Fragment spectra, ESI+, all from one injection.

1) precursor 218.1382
99.043|15 <C5H7O2+>
141.060|14
141.090|16 <C8H13O2+ (C2H7NO2 lost)>
152.810|13
155.107|32 <C9H15O2+ (CH5NO2 lost)>
165.088|17
183.101|100 <C10H15O3+ (H2O + NH3 lost)>
185.080|31
196.067|12
218.139|26 <precursor>
ID: Composition C10H20NO4+; not identified further. Estimated probability 0.90. Retention 1.0 min.

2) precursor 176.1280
91.054|8 <C7H7+ (CH11NO3 lost)>
95.085|9 <C7H11+ (CH7NO3 lost)>
97.064|32 <C6H9O+ (C2H9NO2 lost)>
98.066|11
99.081|18 <C6H11O+ (C2H7NO2 lost)>
141.091|100 <C8H13O2+ (H2O + NH3 lost)>
142.094|19
159.100|68
160.103|12
165.024|8
ID: Composition C8H18NO3+; not identified further. Estimated probability 0.98. Retention 1.7 min.

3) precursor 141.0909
95.049|9 <C6H7O+ (C2H6O lost)>
95.087|6
97.064|72 <C6H9O+ (C2H4O lost)>
98.067|12
105.036|5
113.096|15 <C7H13O+ (CO lost)>
114.097|7
115.091|5
123.079|15 <C8H11O+ (H2O lost)>
141.091|100 <precursor>
ID: Composition C8H13O2+; not identified further. Estimated probability 0.99. Retention 1.7 min.

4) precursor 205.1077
95.085|8 <C7H11+>
123.080|32 <C8H11O+ (CH6O4 lost)>
123.102|6
124.085|6
141.091|9 <C8H13O2+ (CH2O2 + H2O lost)>
151.075|30 <C9H11O2+ (3 H2O lost)>
169.087|30 <C9H13O3+ (2 H2O lost)>
187.096|100 <C9H15O4+ (H2O lost)>
188.070|6
188.100|18
ID: Ion C9H17O5+, likely [M+H]+ of C9H16O5; structure open. Estimated probability 0.93. Retention 2.0 min.

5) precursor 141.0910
81.070|9 <C6H9+ (C2H4O2 lost)>
82.028|11
95.085|19 <C7H11+ (CH2O2 lost)>
97.065|30 <C6H9O+ (C2H4O lost)>
113.094|9
114.099|10
123.080|46 <C8H11O+ (H2O lost)>
124.083|9
125.094|15
141.090|100 <precursor>
ID: Composition C8H13O2+; not identified further. Estimated probability 0.99. Retention 2.4 min.

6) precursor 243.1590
95.048|19
99.044|20 <C5H7O2+>
101.059|19 <C5H9O2+>
129.089|17
137.095|19 <C9H13O+>
143.106|35
149.098|31
207.138|100 <C13H19O2+ (2 H2O lost)>
225.148|28 <C13H21O3+ (H2O lost)>
243.160|38 <precursor>
ID: Ion C13H23O4+, likely [M+H]+ of C13H22O4; structure open. Estimated probability 0.93. Retention 2.5 min.

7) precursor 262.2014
109.101|9 <C8H13+>
123.081|7 <C8H11O+>
125.096|8 <C8H13O+>
151.111|11 <C10H15O+>
191.143|8 <C13H19O+ (H9NO3 lost)>
209.153|34 <C13H21O2+ (2 H2O + NH3 lost)>
227.125|10
227.165|100 <C13H23O3+ (H2O + NH3 lost)>
228.168|10
243.122|9
ID: Ion C13H28NO4+, likely [M+NH4]+ of C13H24O4; structure open. Estimated probability 0.96. Retention 3.0 min.

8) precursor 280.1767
97.101|14 <C7H13+>
107.086|7 <C8H11+>
125.097|22 <C8H13O+>
171.102|25 <C9H15O3+>
189.112|33 <C9H17O4+ (C3H9NO2 lost)>
227.128|82 <C12H19O4+ (2 H2O + NH3 lost)>
228.129|14
245.140|100 <C12H21O5+ (H2O + NH3 lost)>
246.143|22
263.150|16 <C12H23O6+ (NH3 lost)>
ID: Ion C12H26NO6+, likely [M+NH4]+ of C12H22O6; structure open. Estimated probability 0.96. Retention 3.1 min.

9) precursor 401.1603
167.070|91 <C9H11O3+>
217.086|64 <C13H13O3+>
307.097|26 <C19H15O4+ (C3H10O3 lost)>
315.087|53 <C17H15O6+ (C5H10O lost)>
330.110|80 <C18H18O6+•>
331.118|31 <C18H19O6+ (C4H6O lost)>
343.117|36 <C19H19O6+ (C3H6O lost)>
351.121|26 <C21H19O5+ (CH6O2 lost)>
383.149|100 <C22H23O6+ (H2O lost)>
401.161|60 <precursor>
ID: Composition C22H25O7+; not identified further. Class: Furanoid lignans. Estimated probability 0.98. Retention 3.1 min.
Ranked candidates for C22H26O8 [M+H-H2O]+: 0.30 syringaresinol, COc1cc(C2OCC3C(c4cc(OC)c(O)c(OC)c4)OCC23)cc(OC)c1O; 0.70 none of these

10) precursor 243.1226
133.101|35 <C10H13+>
151.112|19 <C10H15O+ (C2H4O4 lost)>
155.107|19 <C9H15O2+ (C3H4O3 lost)>
161.096|38 <C11H13O+ (CH6O4 lost)>
179.106|25 <C11H15O2+ (CH2O2 + H2O lost)>
189.090|25
197.117|24 <C11H17O3+ (CH2O2 lost)>
207.101|19 <C12H15O3+ (2 H2O lost)>
225.113|100 <C12H17O4+ (H2O lost)>
243.123|61 <precursor>
ID: Composition C12H19O5+; not identified further. Estimated probability 0.94. Retention 3.6 min.

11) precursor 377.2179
171.101|27 <C9H15O3+>
189.112|22 <C9H17O4+>
217.108|13 <C10H17O5+>
217.139|15
227.128|19 <C12H19O4+>
245.137|100 <C12H21O5+>
246.143|19
359.208|45 <C18H31O7+ (H2O lost)>
360.213|14
361.223|13
ID: Tentative composition C18H33O8+. Estimated probability 0.59. Retention 3.8 min.

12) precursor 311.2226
127.111|33 <C8H15O+>
155.107|64 <C9H15O2+>
163.112|31 <C11H15O+>
193.160|68
209.118|41 <C12H17O3+>
211.170|93 <C13H23O2+>
275.200|77 <C18H27O2+ (2 H2O lost)>
293.211|100 <C18H29O3+ (H2O lost)>
295.189|32 <C17H27O4+ (CH4 lost)>
311.219|47 <precursor>
ID: Composition C18H31O4+; not identified further. Estimated probability 0.99. Retention 3.8 min.

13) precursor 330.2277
99.043|8 <C5H7O2+>
131.086|7 <C10H11+>
149.060|100 <C9H9O2+>
169.088|6
209.117|65
277.182|17
295.191|69 <C17H27O4+ (H2O + NH3 lost)>
296.191|10
313.199|7 <C17H29O5+ (NH3 lost)>
330.228|6 <precursor>
ID: Ion C17H32NO5+, likely [M+NH4]+ of C17H28O5; structure open. Estimated probability 0.92. Retention 3.9 min.

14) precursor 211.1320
99.042|7
105.033|57 <C7H5O+>
113.059|5 <C6H9O2+ (C6H10O lost)>
133.101|6 <C10H13+ (C2H6O3 lost)>
135.117|4 <C10H15+ (C2H4O3 lost)>
147.117|5 <C11H15+ (CH2O2 + H2O lost)>
149.060|100 <C9H9O2+ (C3H10O lost)>
150.060|12
193.118|8
211.134|5 <precursor>
ID: Composition C12H19O3+; not identified further. Estimated probability 0.92. Retention 4.0 min.

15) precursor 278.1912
91.054|6 <C7H7+>
105.071|7 <C8H9+>
117.070|7 <C9H9+>
155.086|5 <C12H11+>
191.086|14 <C15H11+ (C5H13N lost)>
205.100|7
218.109|7 <C17H14+•>
233.133|25 <C18H17+ (C2H7N lost)>
234.135|6
278.191|100 <precursor>
ID: Composition C20H24N+; not identified further. Class: Dibenzocycloheptenes. Estimated probability 1.00. Retention 4.1 min.

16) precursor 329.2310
109.103|21
139.112|23 <C9H15O+>
149.060|66 <C9H9O2+>
157.122|75 <C9H17O2+>
163.074|20
193.123|27
195.137|33 <C12H19O2+>
211.132|45 <C12H19O3+>
293.210|100 <C18H29O3+ (2 H2O lost)>
311.221|59 <C18H31O4+ (H2O lost)>
ID: Composition C18H33O5+; not identified further. Estimated probability 0.98. Retention 4.5 min.

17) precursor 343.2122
99.079|21
105.034|29 <C7H5O+>
109.102|27 <C8H13+>
137.096|29 <C9H13O+>
153.092|20 <C9H13O2+>
163.075|100 <C10H11O2+>
164.078|26
189.113|47 <C9H17O4+>
325.203|35 <C18H29O5+ (H2O lost)>
343.209|47 <precursor>
ID: Formula only (level 4): ion C18H31O6+; adduct uncertain. Retention 5.3 min.

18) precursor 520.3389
104.107|31 <C5H14NO+>
113.057|10
149.059|27 <C9H9O2+>
150.065|24
184.074|100 <C5H15NO4P+>
185.076|10
233.079|10 <C6H18O7P+>
337.272|8 <C21H37O3+>
483.313|9
520.341|87 <precursor>
ID: lysophosphatidylcholine; LPC 18:2; C26H50NO7P; [M+H]+. Double-bond position and branching are not determined. Retention 5.9 min.

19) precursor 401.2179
123.008|31
141.018|57 <C6H5O4+>
159.030|45 <C6H7O5+>
169.014|60 <C7H5O5+>
187.024|93 <C7H7O6+>
215.020|90 <C8H7O7+>
243.089|34
271.082|100 <C12H15O7+>
272.087|10
299.153|18
ID: Ion C20H33O8+, likely [M+H]+ of C20H32O8; structure open. Class: Carboxylic acids and derivatives. Estimated probability 0.94. Retention 6.4 min.

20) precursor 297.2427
95.085|14 <C7H11+>
109.102|20 <C8H13+>
123.117|18 <C9H15+>
127.112|10 <C8H15O+>
137.131|9
169.122|56 <C10H17O2+>
170.124|9
279.233|100 <C18H31O2+ (H2O lost)>
280.236|19
297.243|10 <precursor>
ID: Composition C18H33O3+; not identified further. Estimated probability 1.00. Retention 6.4 min.

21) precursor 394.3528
89.059|8
133.085|14
151.099|4
195.123|38 <C8H19O5+>
377.327|100 <C21H45O5+ (NH3 lost)>
378.329|27
394.356|5 <precursor>
ID: Ion C21H48NO5+, likely [M+NH4]+ of C21H44O5; structure open. Class: Organooxygen compounds. Estimated probability 0.98. Retention 6.7 min.
Ranked candidates for C21H44O5 [M+NH4]+: 0.24 2-[2-[2-(2-tridecoxyethoxy)ethoxy]ethoxy]ethanol, CCCCCCCCCCCCCOCCOCCOCCOCCO; 0.10 2-[2-[2-[2-(11-methyldodecoxy)ethoxy]ethoxy]ethoxy]ethanol, CC(C)CCCCCCCCCCOCCOCCOCCOCCO; 0.03 CCCCCCCCCC(C)CCOCCOCCOCCOCCO (in silico); 0.63 none of these

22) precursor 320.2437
89.023|15 <C3H5O3+>
145.086|100 <C7H13O3+>
146.089|9
201.149|32 <C11H21O3+>
202.152|6
229.144|6
303.217|24 <C16H31O5+ (NH3 lost)>
304.221|7
ID: Ion C16H34NO5+, likely [M+NH4]+ of C16H30O5; structure open. Estimated probability 0.97. Retention 6.8 min.

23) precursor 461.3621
197.131|20
271.166|21
285.183|15
379.334|20 <C28H43+ (CH6O4 lost)>
397.346|12 <C28H45O+ (CH2O2 + H2O lost)>
425.340|100 <C29H45O2+ (2 H2O lost)>
426.343|37
443.354|36 <C29H47O3+ (H2O lost)>
444.360|13
461.363|13 <precursor>
ID: Composition C29H49O4+; not identified further. Estimated probability 0.91. Retention 7.3 min.

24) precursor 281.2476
83.084|20
95.085|22 <C7H11+>
97.101|48 <C7H13+>
111.117|35 <C8H15+>
123.117|16 <C9H15+>
185.150|20
245.226|54 <C18H29+ (2 H2O lost)>
263.236|100 <C18H31O+ (H2O lost)>
264.240|17
281.247|31 <precursor>
ID: Composition C18H33O2+; not identified further. Class: Fatty Acyls. Estimated probability 1.00. Retention 7.4 min.

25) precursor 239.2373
81.070|57 <C6H9+>
83.085|100 <C6H11+>
85.102|72 <C6H13+>
95.085|77 <C7H11+>
97.100|60 <C7H13+>
99.115|36
109.101|72 <C8H13+>
123.117|71 <C9H15+>
163.075|54
221.231|36
ID: Composition C16H31O+; not identified further. Class: Fatty Acyls. Estimated probability 1.00. Retention 7.7 min.

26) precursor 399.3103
95.086|18 <C7H11+>
97.065|53 <C6H9O+>
97.100|17 <C7H13+>
115.076|20 <C6H11O2+>
123.116|19 <C9H15+>
125.059|60 <C7H9O2+>
143.070|100 <C7H11O3+>
239.235|48
381.302|36 <C23H41O4+ (H2O lost)>
399.308|68 <precursor>
ID: Tentative composition C23H43O5+. Estimated probability 0.80. Retention 7.8 min.

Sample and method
Source: Homo sapiens
Instrument: maXis
Preparation in this study: Swabs of body sites and surfboard extracted; C18 reversed-phase LC-MS in positive mode on a maXis QTOF.
Material: skin swab: Head
Method: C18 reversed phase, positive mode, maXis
Study: Surferbiome Ireland
